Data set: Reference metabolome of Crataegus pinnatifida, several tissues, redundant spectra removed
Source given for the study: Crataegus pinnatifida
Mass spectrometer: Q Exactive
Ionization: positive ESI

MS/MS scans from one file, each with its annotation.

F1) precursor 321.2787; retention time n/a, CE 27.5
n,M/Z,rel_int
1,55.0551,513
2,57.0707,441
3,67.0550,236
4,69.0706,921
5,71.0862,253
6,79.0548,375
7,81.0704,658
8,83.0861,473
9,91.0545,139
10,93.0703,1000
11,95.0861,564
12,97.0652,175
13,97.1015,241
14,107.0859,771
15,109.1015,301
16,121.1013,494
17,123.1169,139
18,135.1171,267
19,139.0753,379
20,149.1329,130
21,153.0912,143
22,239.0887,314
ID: Ion formula C21H37O2+; adduct and structure open.
Annotated peaks: 55.0551 = C4H7+; 57.0707 = C4H9+; 67.0550 = C5H7+; 69.0706 = C5H9+; 71.0862 = C5H11+; 79.0548 = C6H7+; 81.0704 = C6H9+; 83.0861 = C6H11+; 91.0545 = C7H7+; 93.0703 = C7H9+; 95.0861 = C7H11+; 97.0652 = C6H9O+; 97.1015 = C7H13+; 107.0859 = C8H11+; 109.1015 = C8H13+; 121.1013 = C9H13+; 123.1169 = C9H15+ (C12H22O2 lost); 135.1171 = C10H15+ (C11H22O2 lost); 139.0753 = C8H11O2+ (C13H26 lost); 149.1329 = C11H17+ (C10H20O2 lost); 153.0912 = C9H13O2+ (C12H24 lost)

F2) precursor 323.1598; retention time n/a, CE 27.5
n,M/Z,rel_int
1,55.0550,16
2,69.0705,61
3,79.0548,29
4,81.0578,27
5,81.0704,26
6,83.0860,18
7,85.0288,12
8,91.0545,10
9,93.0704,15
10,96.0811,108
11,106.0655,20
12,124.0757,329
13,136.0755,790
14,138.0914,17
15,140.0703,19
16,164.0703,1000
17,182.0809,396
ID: Best ion formula, uncertain: C16H23N2O5+.
Annotated peaks: 69.0705 = C5H9+; 96.0811 = C6H10N+; 124.0757 = C7H10NO+ (C9H13NO4 lost); 136.0755 = C8H10NO+ (C8H13NO4 lost); 164.0703 = C9H10NO2+ (C7H13NO3 lost); 182.0809 = C9H12NO3+ (C7H11NO2 lost)

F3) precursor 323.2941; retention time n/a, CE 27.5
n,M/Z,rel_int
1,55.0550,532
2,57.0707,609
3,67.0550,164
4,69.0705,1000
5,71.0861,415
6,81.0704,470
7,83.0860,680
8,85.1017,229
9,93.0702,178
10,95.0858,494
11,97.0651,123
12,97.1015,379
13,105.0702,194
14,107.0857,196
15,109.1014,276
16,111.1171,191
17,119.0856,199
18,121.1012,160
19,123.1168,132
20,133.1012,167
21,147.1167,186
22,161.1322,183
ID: Ion formula C21H39O2+; adduct and structure open.
Annotated peaks: 55.0550 = C4H7+; 57.0707 = C4H9+; 67.0550 = C5H7+; 69.0705 = C5H9+; 71.0861 = C5H11+; 81.0704 = C6H9+; 83.0860 = C6H11+; 85.1017 = C6H13+; 93.0702 = C7H9+; 95.0858 = C7H11+; 97.0651 = C6H9O+; 97.1015 = C7H13+; 105.0702 = C8H9+; 107.0857 = C8H11+; 109.1014 = C8H13+; 111.1171 = C8H15+; 119.0856 = C9H11+; 121.1012 = C9H13+; 123.1168 = C9H15+; 133.1012 = C10H13+ (C11H26O2 lost); 147.1167 = C11H15+ (C10H24O2 lost); 161.1322 = C12H17+ (C9H22O2 lost)

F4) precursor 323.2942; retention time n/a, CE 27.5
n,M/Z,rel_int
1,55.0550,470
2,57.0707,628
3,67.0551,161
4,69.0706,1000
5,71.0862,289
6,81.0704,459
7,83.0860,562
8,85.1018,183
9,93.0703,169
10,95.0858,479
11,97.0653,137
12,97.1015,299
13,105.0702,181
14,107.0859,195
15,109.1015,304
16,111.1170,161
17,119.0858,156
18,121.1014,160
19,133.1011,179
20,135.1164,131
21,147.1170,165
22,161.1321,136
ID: Ion formula C21H39O2+; adduct and structure open.
Annotated peaks: 55.0550 = C4H7+; 57.0707 = C4H9+; 67.0551 = C5H7+; 69.0706 = C5H9+; 71.0862 = C5H11+; 81.0704 = C6H9+; 83.0860 = C6H11+; 85.1018 = C6H13+; 93.0703 = C7H9+; 95.0858 = C7H11+; 97.0653 = C6H9O+; 97.1015 = C7H13+; 105.0702 = C8H9+; 107.0859 = C8H11+; 109.1015 = C8H13+; 111.1170 = C8H15+; 119.0858 = C9H11+; 121.1014 = C9H13+; 133.1011 = C10H13+ (C11H26O2 lost); 135.1164 = C10H15+ (C11H24O2 lost); 147.1170 = C11H15+ (C10H24O2 lost); 161.1321 = C12H17+ (C9H22O2 lost)

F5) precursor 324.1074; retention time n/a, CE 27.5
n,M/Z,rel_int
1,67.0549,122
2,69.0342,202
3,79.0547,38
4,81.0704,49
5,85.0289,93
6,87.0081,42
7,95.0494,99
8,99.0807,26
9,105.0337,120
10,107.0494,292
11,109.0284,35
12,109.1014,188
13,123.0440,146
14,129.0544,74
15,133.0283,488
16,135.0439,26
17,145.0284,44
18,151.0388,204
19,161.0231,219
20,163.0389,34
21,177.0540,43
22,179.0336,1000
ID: Ion formula C15H18NO7+; adduct and structure open.
Annotated peaks: 67.0549 = C5H7+; 69.0342 = C4H5O+; 81.0704 = C6H9+; 85.0289 = C4H5O2+; 87.0081 = C3H3O3+; 95.0494 = C6H7O+; 105.0337 = C7H5O+; 107.0494 = C7H7O+; 109.1014 = C8H13+; 123.0440 = C7H7O2+; 129.0544 = C6H9O3+ (C9H9NO4 lost); 133.0283 = C8H5O2+ (C7H13NO5 lost); 145.0284 = C9H5O2+ (C6H13NO5 lost); 151.0388 = C8H7O3+ (C7H11NO4 lost); 161.0231 = C9H5O3+ (C6H13NO4 lost); 177.0540 = C10H9O3+ (C5H9NO4 lost); 179.0336 = C9H7O4+ (C6H11NO3 lost)

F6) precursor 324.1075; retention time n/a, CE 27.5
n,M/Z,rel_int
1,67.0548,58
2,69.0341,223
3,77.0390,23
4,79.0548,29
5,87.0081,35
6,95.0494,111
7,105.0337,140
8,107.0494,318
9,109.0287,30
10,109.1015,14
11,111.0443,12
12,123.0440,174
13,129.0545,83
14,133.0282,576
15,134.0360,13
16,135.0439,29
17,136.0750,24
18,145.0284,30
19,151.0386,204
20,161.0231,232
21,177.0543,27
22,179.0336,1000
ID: Ion formula C15H18NO7+; adduct and structure open.
Annotated peaks: 67.0548 = C5H7+; 69.0341 = C4H5O+; 95.0494 = C6H7O+; 105.0337 = C7H5O+; 107.0494 = C7H7O+; 123.0440 = C7H7O2+; 129.0545 = C6H9O3+ (C9H9NO4 lost); 133.0282 = C8H5O2+ (C7H13NO5 lost); 151.0386 = C8H7O3+ (C7H11NO4 lost); 161.0231 = C9H5O3+ (C6H13NO4 lost); 179.0336 = C9H7O4+ (C6H11NO3 lost)

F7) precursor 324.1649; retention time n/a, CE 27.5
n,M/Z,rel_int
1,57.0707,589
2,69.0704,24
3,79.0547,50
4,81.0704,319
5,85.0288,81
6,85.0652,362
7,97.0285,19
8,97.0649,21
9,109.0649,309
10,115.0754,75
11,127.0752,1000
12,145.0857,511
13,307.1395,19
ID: Likely formula C13H22O8 ([M+NH4]+, ion C13H26NO8+).
Annotated peaks: 57.0707 = C4H9+; 79.0547 = C6H7+; 81.0704 = C6H9+; 85.0288 = C4H5O2+; 85.0652 = C5H9O+; 109.0649 = C7H9O+; 115.0754 = C6H11O2+; 127.0752 = C7H11O2+ (C6H15NO6 lost); 145.0857 = C7H13O3+ (C6H13NO5 lost)

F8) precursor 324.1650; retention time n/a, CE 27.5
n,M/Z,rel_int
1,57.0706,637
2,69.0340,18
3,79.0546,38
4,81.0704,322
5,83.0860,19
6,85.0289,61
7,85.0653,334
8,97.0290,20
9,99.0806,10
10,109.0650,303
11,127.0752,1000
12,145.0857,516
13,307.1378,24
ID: Likely formula C13H22O8 ([M+NH4]+, ion C13H26NO8+).
Annotated peaks: 57.0706 = C4H9+; 81.0704 = C6H9+; 85.0289 = C4H5O2+; 85.0653 = C5H9O+; 109.0650 = C7H9O+; 127.0752 = C7H11O2+ (C6H15NO6 lost); 145.0857 = C7H13O3+ (C6H13NO5 lost)

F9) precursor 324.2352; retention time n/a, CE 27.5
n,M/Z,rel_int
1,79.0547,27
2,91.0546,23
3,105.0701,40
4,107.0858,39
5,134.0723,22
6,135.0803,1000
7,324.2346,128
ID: C19H34NOS+ fits the precursor and fragments; [M+H]+ of C19H33NOS. Structure not assigned.
Annotated peaks: 105.0701 = C8H9+; 135.0803 = C9H11O+ (C10H23NS lost); 324.2346 = C19H34NOS+ precursor

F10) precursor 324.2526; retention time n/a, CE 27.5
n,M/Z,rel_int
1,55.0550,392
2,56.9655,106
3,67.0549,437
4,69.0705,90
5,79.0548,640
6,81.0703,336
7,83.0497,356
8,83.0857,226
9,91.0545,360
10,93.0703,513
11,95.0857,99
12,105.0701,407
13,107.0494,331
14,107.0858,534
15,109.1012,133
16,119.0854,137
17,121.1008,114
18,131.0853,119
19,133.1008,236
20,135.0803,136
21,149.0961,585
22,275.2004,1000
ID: Likely formula C19H30O3 ([M+NH4]+, ion C19H34NO3+).
Annotated peaks: 55.0550 = C4H7+; 67.0549 = C5H7+; 69.0705 = C5H9+; 79.0548 = C6H7+; 81.0703 = C6H9+; 83.0497 = C5H7O+; 83.0857 = C6H11+; 91.0545 = C7H7+; 93.0703 = C7H9+; 95.0857 = C7H11+; 105.0701 = C8H9+; 107.0494 = C7H7O+; 107.0858 = C8H11+; 109.1012 = C8H13+; 119.0854 = C9H11+; 121.1008 = C9H13+; 131.0853 = C10H11+ (C9H23NO3 lost); 133.1008 = C10H13+ (C9H21NO3 lost); 135.0803 = C9H11O+ (C10H23NO2 lost); 149.0961 = C10H13O+ (C9H21NO2 lost); 275.2004 = C18H27O2+ (CH7NO lost)

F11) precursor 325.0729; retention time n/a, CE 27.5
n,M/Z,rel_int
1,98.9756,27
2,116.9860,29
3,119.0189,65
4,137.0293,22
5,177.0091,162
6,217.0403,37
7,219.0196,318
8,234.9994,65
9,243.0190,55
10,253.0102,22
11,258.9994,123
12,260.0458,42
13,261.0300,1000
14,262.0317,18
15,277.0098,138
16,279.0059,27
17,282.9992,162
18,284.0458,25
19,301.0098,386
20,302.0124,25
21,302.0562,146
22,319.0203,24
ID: Unknown.

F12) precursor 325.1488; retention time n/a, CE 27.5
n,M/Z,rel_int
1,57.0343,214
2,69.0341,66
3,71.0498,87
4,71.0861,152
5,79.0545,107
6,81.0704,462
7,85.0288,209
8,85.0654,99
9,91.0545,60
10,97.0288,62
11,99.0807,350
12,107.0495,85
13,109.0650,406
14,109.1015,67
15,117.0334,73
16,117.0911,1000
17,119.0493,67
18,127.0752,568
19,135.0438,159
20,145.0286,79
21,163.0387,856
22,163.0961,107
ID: Likely formula C13H24O9 ([M+H]+, ion C13H25O9+).
Annotated peaks: 57.0343 = C3H5O+; 69.0341 = C4H5O+; 71.0498 = C4H7O+; 71.0861 = C5H11+; 79.0545 = C6H7+; 81.0704 = C6H9+; 85.0288 = C4H5O2+; 85.0654 = C5H9O+; 91.0545 = C7H7+; 97.0288 = C5H5O2+; 99.0807 = C6H11O+; 107.0495 = C7H7O+; 109.0650 = C7H9O+; 109.1015 = C8H13+; 117.0334 = C8H5O+; 117.0911 = C6H13O2+; 119.0493 = C8H7O+; 127.0752 = C7H11O2+ (C6H14O7 lost); 135.0438 = C8H7O2+ (C5H18O7 lost); 145.0286 = C9H5O2+ (C4H20O7 lost); 163.0387 = C9H7O3+ (C4H18O6 lost); 163.0961 = C7H15O4+ (C6H10O5 lost)
